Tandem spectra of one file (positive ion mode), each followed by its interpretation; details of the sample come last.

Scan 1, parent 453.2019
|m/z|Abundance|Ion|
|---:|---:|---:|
|130.0652|105|C9H8N+|
|144.0809|63|C10H10N+|
|154.0651|63|C11H8N+|
|159.0918|69|C10H11N2+|
|161.0962|31||
|171.0919|71|C11H11N2+|
|179.1068|20||
|189.0912|87|C12H13O2+|
|201.1025|161|C12H13N2O+|
|203.1188|20||
|205.0861|50|C12H13O3+|
|207.1017|1000|C12H15O3+|
|208.1051|75||
|213.1024|251|C13H13N2O+|
|214.1060|19||
|222.1126|22||
|231.1016|34||
|253.1067|71|C13H17O5+|
|264.1234|29||
|320.1635|42|C21H22NO2+ loss of C4H7NO4|
|322.1438|18||
|330.1487|30||
|348.1594|234|C22H22NO3+ loss of C3H7NO3|
|349.1627|37||
|394.1647|186|C23H24NO5+ loss of C2H5NO|
|395.1682|36||
|407.1964|67|C24H27N2O4+ loss of CH2O2|
|453.2034|67|precursor|
Interpretation: C25H29N2O6+; most likely C25H28N2O6 as [M+H]+. No structure assigned. Confidence 0.93. Retention time: 5.3 min.

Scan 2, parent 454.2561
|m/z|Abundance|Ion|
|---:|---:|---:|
|95.0855|33||
|107.0856|36||
|109.1011|39||
|123.1168|33||
|130.0651|53|C9H8N+|
|189.0911|39||
|201.1028|62||
|202.1060|33||
|204.0632|66|C9H11NNaO3+|
|207.1016|352|C12H15O3+|
|208.1050|186||
|213.1028|86||
|214.1056|43|C8H17NNaO4+|
|220.0581|70|C9H11NNaO4+|
|255.1716|34||
|257.1880|34||
|282.1705|50|C15H24NO4+ loss of C10H13NaO|
|348.1585|49||
|349.1623|73||
|369.1671|32||
|394.1640|45||
|395.1683|75||
|411.2505|101|C24H36NaO4+ loss of HNCO|
|414.2253|82|C22H33NNaO5+ loss of C3H4|
|418.2359|44||
|436.2458|1000|C25H35NNaO4+ loss of H2O|
|437.2489|162||
|454.2595|269|precursor|
Interpretation: C25H37NNaO5+; most likely C25H37NO5 as [M+Na]+. No structure assigned. Confidence 0.90. Retention time: 5.4 min.

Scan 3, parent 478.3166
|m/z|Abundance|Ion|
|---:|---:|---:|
|60.0447|756||
|69.0700|259|C5H9+|
|81.0699|422|C6H9+|
|93.0700|318|C7H9+|
|95.0856|465|C7H11+|
|105.0701|260|C8H9+|
|107.0855|519|C8H11+|
|109.1013|495|C8H13+|
|119.0856|406|C9H11+|
|121.1012|372||
|123.1168|236|C9H15+|
|133.1012|307|C10H13+|
|135.1169|370|C10H15+|
|145.1013|262|C11H13+|
|147.1169|414|C11H15+|
|159.1169|413|C12H15+|
|161.1326|375|C12H17+|
|170.1179|336|C9H16NO2+|
|186.1126|265|C9H16NO3+|
|214.1075|796|C10H16NO4+|
|229.1586|363|C16H21O+|
|316.2846|1000|C18H38NO3+ loss of C9H6O3|
|347.2372|280|C25H31O+ loss of C2H13NO5|
|365.2476|635|C25H33O2+ loss of C2H11NO4|
|383.2581|837|C25H35O3+ loss of C2H9NO3|
|437.2323|226||
|442.2579|291||
|460.2677|340||
Interpretation: Composition C27H44NO6+; not identified further. Confidence 1.00. Retention time: 5.4 min.

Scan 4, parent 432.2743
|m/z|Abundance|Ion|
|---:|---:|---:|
|81.0700|103|C6H9+|
|91.0542|147|C7H7+|
|95.0856|126|C7H11+|
|105.0700|355|C8H9+|
|107.0855|142|C8H11+|
|109.1012|93|C8H13+|
|112.0756|111|C6H10NO+|
|119.0855|732|C9H11+|
|120.0655|116|C4H10NO3+|
|135.0804|249|C9H11O+|
|147.1167|218|C11H15+|
|154.0862|523|C8H12NO2+|
|159.1168|100|C12H15+|
|161.1324|1000|C12H17+|
|168.1018|186|C9H14NO2+|
|182.1175|142|C10H16NO2+|
|189.1273|163|C13H17O+|
|198.0762|154|C9H12NO4+|
|200.0917|102|C9H14NO4+|
|214.1075|177|C10H16NO4+|
|215.1106|96||
|253.1955|100|C19H25+ loss of C6H13NO5|
|261.1850|296|C17H25O2+ loss of C8H13NO3|
|271.2053|193|C19H27O+ loss of C6H11NO4|
|285.1846|131|C19H25O2+ loss of C6H13NO3|
|396.2551|132||
|413.2901|197||
|414.2641|323|C25H36NO4+ loss of H2O|
Interpretation: C25H38NO5+; most likely C25H37NO5 as [M+H]+. No structure assigned. Confidence 0.97. Retention time: 5.5 min.

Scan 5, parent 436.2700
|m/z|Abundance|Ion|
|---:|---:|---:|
|95.0855|59|C7H11+|
|109.1012|50|C8H13+|
|145.1014|48|C11H13+|
|159.1168|54|C12H15+|
|161.1325|46|C12H17+|
|170.1176|1000|C9H16NO2+|
|171.1181|113||
|182.1178|55|C10H16NO2+|
|187.1482|87|C14H19+|
|196.1335|58|C11H18NO2+|
|205.1589|96|C14H21O+|
|213.1275|125|C15H17O+|
|214.1075|427|C10H16NO4+|
|231.1382|98|C15H19O2+|
|340.2268|370|C22H30NO2+ loss of C2H8O4|
|341.2297|52||
|354.2425|123|C23H32NO2+ loss of CH6O4|
|358.2383|79|C22H32NO3+ loss of C2H6O3|
|364.2265|91|C24H30NO2+ loss of H8O4|
|372.2540|67|C23H34NO3+ loss of CH2O2 + H2O|
|376.2481|226|C22H34NO4+ loss of C2H4O2|
|382.2375|475|C24H32NO3+ loss of 3 H2O|
|383.2407|77||
|400.2480|359|C24H34NO4+ loss of 2 H2O|
|401.2510|71||
|418.2591|161|C24H36NO5+ loss of H2O|
|419.2611|52||
|436.2709|221|precursor|
Interpretation: C24H38NO6+; most likely C24H37NO6 as [M+H]+. No structure assigned. Confidence 0.76. Retention time: 5.6 min.

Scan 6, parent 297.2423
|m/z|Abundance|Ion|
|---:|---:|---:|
|57.0702|125|C4H9+|
|67.0544|353|C5H7+|
|69.0700|113|C5H9+|
|71.0856|716|C5H11+|
|81.0699|582|C6H9+|
|83.0856|144|C6H11+|
|84.0808|208||
|85.1012|416|C6H13+|
|93.0700|137|C7H9+|
|95.0856|541|C7H11+|
|99.0805|749|C6H11O+ loss of C12H22O2|
|107.0856|188|C8H11+ loss of C10H22O3|
|109.1012|260|C8H13+ loss of C10H20O3|
|113.0961|555|C7H13O+ loss of C11H20O2|
|121.1012|172||
|123.1169|138|C9H15+ loss of C9H18O3|
|133.1013|226|C10H13+ loss of C8H20O3|
|135.1169|131|C10H15+ loss of C8H18O3|
|147.1169|342|C11H15+ loss of C7H18O3|
|149.1325|175|C11H17+ loss of C7H16O3|
|156.1020|489||
|163.1481|169|C12H19+ loss of C6H14O3|
|165.1274|137|C11H17O+ loss of C7H16O2|
|184.0969|631||
|243.2108|150|C18H27+ loss of 3 H2O|
|261.2215|234|C18H29O+ loss of 2 H2O|
|279.2319|1000|C18H31O2+ loss of H2O|
|280.2354|112||
Interpretation: [M+H-H2O]+ of FA 18:1;O2, C18H34O4; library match, given at the level the spectrum supports. Belongs to fatty acid. Retention time: 5.7 min.

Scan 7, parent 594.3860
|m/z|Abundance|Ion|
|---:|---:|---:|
|58.0654|330|C3H8N+|
|70.0652|117||
|86.0600|137|C4H8NO+|
|100.1121|351|C6H14N+|
|114.0550|514|C5H8NO2+|
|143.0815|308|C6H11N2O2+|
|157.0970|60|C7H13N2O2+|
|161.0921|72|C6H13N2O3+|
|166.1227|65||
|184.1334|69||
|194.1176|1000|C11H16NO2+|
|195.1210|56||
|212.1282|89|C11H18NO3+|
|213.1597|83||
|224.1647|53||
|241.1545|100||
|257.1496|265|C12H21N2O4+|
|269.1496|86||
|326.2072|263|C16H28N3O4+|
|354.2017|150||
|439.2912|753|C22H39N4O5+ loss of C8H13NO2|
|440.2941|91||
|453.3072|111|C23H41N4O5+ loss of C7H11NO2|
|467.2862|500|C23H39N4O6+ loss of C7H13NO|
|468.2890|66||
|481.3011|93|C24H41N4O6+ loss of C6H11NO|
|566.3909|82||
|594.3856|537|precursor|
Interpretation: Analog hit: cyclo[N(Me)Ala-bAla-D-OLeu-Pro-Ile-N(Me)Ile] | CCC(C)C1NC(=O)C2CCCN2C(=O)C(CC(C)C)OC(=O)CCNC(=O)C(C)N(C)C(=O)C(C(C)CC)N(C)C1=O | [M+H]+ | delta -14.0157 | -CH2. Formula C30H51N5O7, [M+H]+. The formula is firmer than the structure. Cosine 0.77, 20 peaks. Retention time: 5.8 min.

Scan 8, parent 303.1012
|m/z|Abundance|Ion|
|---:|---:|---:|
|56.9650|34||
|69.0700|88||
|81.0699|59||
|93.0698|43||
|95.0855|55||
|105.0700|30||
|107.0856|68||
|109.1012|43||
|113.0597|538||
|119.0855|31||
|121.1012|43||
|131.0492|169|C9H7O+ loss of C11H8O2|
|135.1169|39||
|144.0570|362|C10H8O+•|
|147.1170|39||
|159.0441|1000|C10H7O2+ loss of C10H8O|
|160.0514|128|C10H8O2+•|
|161.1327|29||
|211.1485|39||
|226.0994|27||
|243.1745|41||
|254.1303|79||
|261.0759|123||
|262.0789|39||
|263.1359|68||
|285.0913|133|C20H13O2+ loss of H2O|
|285.1852|66||
|303.1024|163|precursor|
Interpretation: C20H15O3+; most likely C20H14O3 as [M+H]+. No structure assigned. Confidence 0.95. Retention time: 5.8 min.
Candidates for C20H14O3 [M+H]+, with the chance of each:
  0.11 1-(2-hydroxynaphthalen-1-yl)naphthalene-2,7-diol, Oc1ccc2ccc(O)c(-c3c(O)ccc4ccccc34)c2c1
  0.05 5-(5-hydroxynaphthalen-1-yl)oxynaphthalen-1-ol, Oc1cccc2c(Oc3cccc4c(O)cccc34)cccc12
  0.03 1-(2-hydroxynaphthalen-1-yl)naphthalene-2,6-diol, Oc1ccc2c(-c3c(O)ccc4ccccc34)c(O)ccc2c1 (in silico)
  0.81 none of these

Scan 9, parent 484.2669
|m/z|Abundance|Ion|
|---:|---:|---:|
|236.0894|30|C10H15NNaO4+|
|271.1669|113|C16H24NaO2+|
|272.1705|11||
|346.1613|6||
|370.1990|9|C20H29NNaO4+ loss of C6H10O2|
|396.2143|36|C22H31NNaO4+ loss of C4H8O2|
|397.2178|5||
|448.2446|7||
|466.2567|13|C26H37NNaO5+ loss of H2O|
|484.2669|1000|precursor|
Interpretation: C26H39NNaO6+; most likely C26H39NO6 as [M+Na]+. No structure assigned. Confidence 0.92. Retention time: 6.1 min.

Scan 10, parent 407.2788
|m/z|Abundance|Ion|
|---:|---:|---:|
|67.0544|408|C5H7+|
|69.0700|193|C5H9+|
|81.0699|873|C6H9+|
|83.0855|203|C6H11+|
|93.0699|270|C7H9+|
|95.0492|176|C6H7O+|
|95.0855|1000|C7H11+|
|97.0285|180|C5H5O2+|
|97.1012|192|C7H13+|
|105.0699|158|C8H9+|
|107.0856|292|C8H11+|
|109.1012|518|C8H13+|
|111.0441|156|C6H7O2+|
|121.1012|380||
|123.1169|318|C9H15+|
|127.0390|201|C6H7O3+|
|133.1013|152|C10H13+|
|135.1169|384|C10H15+|
|139.0390|318|C7H7O3+|
|149.1326|285|C11H17+|
|153.0546|159|C8H9O3+|
|154.0499|392||
|163.1483|147|C12H19+|
|210.1126|327||
|213.1636|169|C16H21+ loss of C8H18O5|
|263.2370|151|C18H31O+ loss of C6H8O4|
|371.2577|270|C24H35O3+ loss of 2 H2O|
|389.2701|282|C24H37O4+ loss of H2O|
Interpretation: Best ion formula, uncertain: C24H39O5+. Confidence 0.78. Retention time: 6.1 min.

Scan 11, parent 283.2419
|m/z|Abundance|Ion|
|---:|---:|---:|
|67.0544|34|C5H7+|
|69.0700|41|C5H9+|
|81.0700|99|C6H9+|
|83.0856|48|C6H11+|
|93.0699|56|C7H9+ loss of C14H22|
|95.0856|91|C7H11+ loss of C14H20|
|105.0699|43|C8H9+ loss of C13H22|
|107.0856|61|C8H11+ loss of C13H20|
|109.1012|80|C8H13+ loss of C13H18|
|119.0856|47|C9H11+ loss of C12H20|
|121.1013|74||
|123.1169|40|C9H15+ loss of C12H16|
|133.1013|73|C10H13+ loss of C11H18|
|135.1169|98|C10H15+ loss of C11H16|
|145.1013|60|C11H13+ loss of C10H18|
|147.1169|152|C11H15+ loss of C10H16|
|149.1326|86|C11H17+ loss of C10H14|
|159.1169|100|C12H15+ loss of C9H16|
|161.1325|101|C12H17+ loss of C9H14|
|173.1326|113|C13H17+ loss of C8H14|
|175.1482|49|C13H19+ loss of C8H12|
|187.1483|83|C14H19+ loss of C7H12|
|199.1483|56|C15H19+ loss of C6H12|
|201.1640|144|C15H21+ loss of C6H10|
|213.1639|50|C16H21+ loss of C5H10|
|215.1796|45|C16H23+ loss of C5H8|
|227.1796|56|C17H23+ loss of C4H8|
|283.2422|1000|precursor|
Interpretation: Composition C21H31+; not identified further. Confidence 0.95. Retention time: 6.1 min.
Candidates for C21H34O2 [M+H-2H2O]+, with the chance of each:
  0.08 C=CC1CCC2C3C(O)CC4CC(O)CCC4(C)C3CCC12C
  0.08 C=CC1CCC2C3CCC4CC(O)CCC4(C)C3CC(O)C12C
  0.84 none of these

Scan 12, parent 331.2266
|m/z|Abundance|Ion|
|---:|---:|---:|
|67.0544|208|C5H7+|
|69.0700|253|C5H9+|
|81.0699|383|C6H9+|
|93.0700|207|C7H9+|
|95.0492|499||
|95.0856|477|C7H11+|
|107.0855|367|C8H11+|
|109.1012|1000|C8H13+|
|121.1012|401||
|123.0441|485|C7H7O2+|
|123.1168|195|C9H15+|
|133.1011|189|C10H13+ loss of C11H18O3|
|135.1169|466|C10H15+ loss of C11H16O3|
|141.0546|494|C7H9O3+ loss of C14H22|
|147.1171|193|C11H15+ loss of C10H16O3|
|149.0596|157|C9H9O2+ loss of C12H22O|
|149.1323|212|C11H17+ loss of C10H14O3|
|161.1326|171|C12H17+ loss of C9H14O3|
|163.1484|212|C12H19+ loss of C9H12O3|
|187.1481|259|C14H19+ loss of C7H12O3|
|189.1638|420|C14H21+ loss of C7H10O3|
|191.1796|446||
|221.1164|174|C13H17O3+ loss of C8H14|
|231.1384|164|C15H19O2+ loss of C6H12O|
|295.2042|424||
|303.0649|201||
|313.2166|705|C21H29O2+ loss of H2O|
|331.2263|862|precursor|
Interpretation: Level 3: related to the [M+H-H2O]+ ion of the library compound, CC(C=O)=CCCC(C)C1CCC(C)C12CC=C(C)C(O)C2, with +CO2 (+43.9898 Da). Ion formula C21H31O3+. Treat the relationship as a lead only. Retention time: 6.2 min.

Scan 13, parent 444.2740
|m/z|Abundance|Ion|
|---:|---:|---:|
|81.0699|58|C6H9+|
|95.0855|112|C7H11+|
|97.0648|67|C6H9O+|
|100.1121|70|C6H14N+|
|107.0856|68|C8H11+|
|109.1013|126|C8H13+|
|111.0805|135|C7H11O+|
|119.0855|76|C9H11+|
|121.1013|94||
|137.0961|56|C9H13O+|
|159.1169|60|C12H15+|
|170.1176|476|C9H16NO2+|
|182.1177|86|C10H16NO2+|
|196.0969|84|C10H14NO3+|
|213.1639|445|C16H21+|
|214.1074|1000|C10H16NO4+|
|215.1107|68||
|229.1586|88|C16H21O+|
|231.1744|277|C16H23O+|
|239.1432|56|C17H19O+|
|257.1540|56|C17H21O2+ loss of C9H17NO3|
|306.1700|189|C17H24NO4+ loss of C9H14O|
|380.2587|68|C25H34NO2+ loss of CH2O2 + H2O|
|390.2432|55|C26H32NO2+ loss of 3 H2O|
|398.2692|63|C25H36NO3+ loss of CH2O2|
|408.2532|269|C26H34NO3+ loss of 2 H2O|
|426.2639|226|C26H36NO4+ loss of H2O|
|444.2744|161|precursor|
Interpretation: Composition C26H38NO5+; not identified further. Confidence 1.00. Retention time: 6.2 min.

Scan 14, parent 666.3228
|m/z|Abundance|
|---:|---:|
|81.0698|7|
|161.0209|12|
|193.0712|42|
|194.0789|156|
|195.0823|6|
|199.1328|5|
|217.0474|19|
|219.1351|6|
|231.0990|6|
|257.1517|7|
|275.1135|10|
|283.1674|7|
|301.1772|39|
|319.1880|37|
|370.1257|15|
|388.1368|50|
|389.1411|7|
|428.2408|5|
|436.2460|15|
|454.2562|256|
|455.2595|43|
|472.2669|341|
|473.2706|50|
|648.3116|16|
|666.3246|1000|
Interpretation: Unknown. Retention time: 6.2 min.

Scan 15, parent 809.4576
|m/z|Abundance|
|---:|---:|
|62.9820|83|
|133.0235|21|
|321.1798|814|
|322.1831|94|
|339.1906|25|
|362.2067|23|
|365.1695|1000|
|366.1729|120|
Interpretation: Not annotated. Retention time: 6.3 min.

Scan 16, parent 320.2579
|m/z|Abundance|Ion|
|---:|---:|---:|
|67.0543|53|C5H7+|
|81.0699|89|C6H9+|
|95.0855|105|C7H11+|
|105.0699|49|C8H9+|
|107.0855|45|C8H11+|
|109.1012|81|C8H13+|
|119.0856|44|C9H11+|
|121.1012|52||
|123.1168|49|C9H15+ loss of C11H19NO2|
|133.1012|33|C10H13+ loss of C10H21NO2|
|145.1012|39|C11H13+ loss of C9H21NO2|
|147.1169|37|C11H15+ loss of C9H19NO2|
|159.1166|31|C12H15+ loss of C8H19NO2|
|161.1325|138|C12H17+ loss of C8H17NO2|
|163.1481|41|C12H19+ loss of C8H15NO2|
|173.1325|38|C13H17+ loss of C7H17NO2|
|185.1325|129||
|189.1273|40|C13H17O+ loss of C7H17NO|
|215.1793|32|C16H23+ loss of C4H11NO2|
|243.1745|42|C17H23O+ loss of C3H11NO|
|243.2108|53|C18H27+ loss of C2H7NO2|
|261.1850|69|C17H25O2+ loss of C3H9N|
|261.2213|63|C18H29O+ loss of C2H5NO|
|279.2324|57|C18H31O2+ loss of C2H3N|
|285.1849|39||
|302.2467|59||
|303.1949|94||
|320.2582|1000|precursor|
Interpretation: Composition C20H34NO2+; not identified further. Confidence 0.97. Retention time: 6.3 min.

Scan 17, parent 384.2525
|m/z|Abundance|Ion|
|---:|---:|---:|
|81.0700|87|C6H9+|
|95.0855|148|C7H11+|
|107.0856|75|C8H11+|
|110.0601|99|C6H8NO+|
|119.0856|78|C9H11+|
|126.0549|123|C6H8NO2+|
|168.1020|71|C9H14NO2+|
|170.1178|79|C9H16NO2+|
|173.1325|335|C13H17+|
|182.1177|595|C10H16NO2+|
|185.1326|70|C14H17+ loss of C10H17NO3|
|196.0968|78|C10H14NO3+ loss of C14H20|
|214.1074|357||
|224.1649|87|C13H22NO2+ loss of C11H12O|
|239.1430|590|C17H19O+ loss of C7H15NO2|
|265.1822|131|C19H23N+•|
|266.1902|310|C19H24N+ loss of C5H10O3|
|281.2268|80|C21H29+ loss of C3H5NO3|
|309.1721|110|C20H23NO2+•|
|309.2211|113|C22H29O+ loss of C2H5NO2|
|310.1799|124|C20H24NO2+ loss of C4H10O|
|322.2527|756|C23H32N+ loss of CH2O3|
|323.2563|123||
|342.2426|704|C22H32NO2+ loss of C2H2O|
|343.2461|84||
|366.2425|1000|C24H32NO2+ loss of H2O|
|367.2476|163||
|384.2523|254|precursor|
Interpretation: Best ion formula, uncertain: C24H34NO3+. Confidence 0.81. Retention time: 6.4 min.

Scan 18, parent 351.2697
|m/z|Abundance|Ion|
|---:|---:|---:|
|67.0544|69|C5H7+|
|69.0700|55|C5H9+|
|81.0699|105|C6H9+|
|93.0699|91|C7H9+|
|95.0491|63|C6H7O+|
|95.0855|135|C7H11+|
|107.0855|110|C8H11+|
|109.1012|77|C8H13+|
|119.0855|76|C9H11+|
|121.1011|71||
|123.1168|59|C9H15+|
|133.1012|65|C10H13+|
|135.1169|132|C10H15+|
|147.1167|51|C11H15+|
|149.0961|50|C10H13O+|
|149.1324|82|C11H17+|
|151.1117|56|C10H15O+|
|157.1012|86|C12H13+ loss of C13H22O|
|159.1167|48|C12H15+ loss of C13H20O|
|161.1324|48|C12H17+ loss of C13H18O|
|163.1481|66|C12H19+ loss of C13H16O|
|171.1166|50|C13H15+ loss of C12H20O|
|173.1325|48|C13H17+ loss of C12H18O|
|197.1326|117|C15H17+ loss of C10H18O|
|215.1432|244|C15H19O+ loss of C10H16|
|277.2179|71||
|333.2575|145|C25H33+ loss of H2O|
|351.2679|1000|precursor|
Interpretation: Best ion formula, uncertain: C25H35O+. Confidence 0.80. Retention time: 6.4 min.

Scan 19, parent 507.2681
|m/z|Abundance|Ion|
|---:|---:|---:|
|57.0338|21||
|57.0702|85|C4H9+|
|67.0544|21||
|69.0700|40|C5H9+|
|71.0856|85|C5H11+|
|81.0699|55|C6H9+|
|83.0855|43|C6H11+|
|85.1012|57|C6H13+|
|95.0855|63|C7H11+|
|109.1012|33||
|115.0367|20||
|123.1170|22||
|176.9923|384|C3H7NaO5P+|
|195.0030|884|C3H9NaO6P+|
|214.1069|17||
|236.1488|39||
|252.0848|18||
|269.0392|67||
|313.2737|498|C19H37O3+ loss of C3H8NaO6P|
|314.2774|66||
|353.2673|37|C19H38NaO4+ loss of C3H7O5P|
|415.2216|145|C19H37NaO6P+ loss of C3H8O3|
|433.2300|37||
|462.1808|20||
|466.2555|164||
|467.2628|33||
|489.2565|69||
|507.2693|1000|precursor|
Interpretation: Lipid LPG 16:0 (C22H45O9P, [M+Na]+); chains and positions are not fixed. Confidence 0.90. Retention time: 6.5 min.

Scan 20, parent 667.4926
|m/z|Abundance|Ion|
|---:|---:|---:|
|55.0545|52|C4H7+|
|67.0544|117|C5H7+|
|69.0700|60|C5H9+|
|81.0699|195|C6H9+|
|83.0855|56|C6H11+|
|93.0700|46|C7H9+|
|95.0855|203|C7H11+|
|97.1012|55|C7H13+|
|107.0856|45|C8H11+|
|109.1012|102|C8H13+|
|121.1013|54||
|123.1167|60|C9H15+|
|135.1168|48|C10H15+|
|165.0546|118|C9H9O3+|
|173.0963|36||
|215.1433|52|C15H19O+|
|229.1588|81|C16H21O+|
|235.1325|76|C14H19O3+|
|359.2577|42|C23H35O3+|
|367.2627|57|C25H35O2+|
|385.2737|334|C25H37O3+|
|386.2774|57||
|387.2916|75||
|395.2584|63|C26H35O3+|
|413.2684|1000|C26H37O4+|
|414.2719|157||
|431.2785|61|C26H39O5+|
|649.4819|47|C42H65O5+ loss of H2O|
Interpretation: Best formula C42H66O6 as [M+H]+; not identified further. Retention time: 6.5 min.

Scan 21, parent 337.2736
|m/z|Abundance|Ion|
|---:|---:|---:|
|55.0546|124|C4H7+|
|57.0338|131|C3H5O+|
|57.0702|52|C4H9+|
|67.0544|305|C5H7+|
|69.0700|245|C5H9+|
|79.0543|67|C6H7+|
|81.0699|456|C6H9+|
|83.0855|202|C6H11+|
|93.0699|115|C7H9+|
|95.0856|460|C7H11+|
|97.1012|136|C7H13+|
|107.0855|107|C8H11+|
|109.1012|256|C8H13+|
|119.0856|72|C9H11+|
|121.1013|108||
|123.1168|131|C9H15+|
|133.1013|77|C10H13+|
|135.1169|68|C10H15+|
|137.1325|52|C10H17+|
|147.1168|74|C11H15+ loss of C10H22O3|
|156.1019|52||
|163.1484|54|C12H19+ loss of C9H18O3|
|200.0917|55||
|226.9512|54||
|240.9669|136||
|245.2264|54|C18H29+ loss of C3H8O3|
|263.2371|86|C18H31O+ loss of C3H6O2|
|337.2738|1000|precursor|
Interpretation: Lipid MG 18:2 (C21H38O4, [M+H-H2O]+); chains and positions are not fixed. Confidence 0.90. Retention time: 6.5 min.

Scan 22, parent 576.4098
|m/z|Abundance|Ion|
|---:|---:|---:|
|57.0702|536|C4H9+|
|67.0543|69|C5H7+|
|69.0701|51|C5H9+|
|71.0857|62|C5H11+|
|81.0699|81|C6H9+|
|87.0441|140|C4H7O2+|
|89.0598|1000|C4H9O2+|
|95.0856|104|C7H11+|
|109.1014|48|C8H13+|
|121.0649|280|C8H9O+|
|130.0864|55||
|131.0703|45|C6H11O3+|
|133.0860|686|C6H13O3+|
|147.0806|113|C10H11O+|
|165.0911|231|C10H13O2+|
|177.1124|207|C8H17O4+|
|184.0737|75||
|191.1070|49|C12H15O2+|
|209.1173|79|C12H17O3+|
|221.1389|47|C10H21O5+|
|233.1902|263|C16H25O+|
|277.2163|400|C18H29O2+|
|278.2197|45||
|321.2419|62||
|447.2599|128|C22H39O9+ loss of C8H19N|
|559.3838|245|C30H55O9+ loss of NH3|
|560.3859|46||
|576.4114|98|precursor|
Interpretation: Composition C30H58NO9+; not identified further. Confidence 1.00. Retention time: 6.7 min.

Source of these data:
Organism or sample type: Alternaria
Mass spectrometer: Q Exactive
Sample: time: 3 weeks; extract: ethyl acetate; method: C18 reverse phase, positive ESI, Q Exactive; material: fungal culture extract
Title: Chemical and Genetic Fungal Diversity
MassIVE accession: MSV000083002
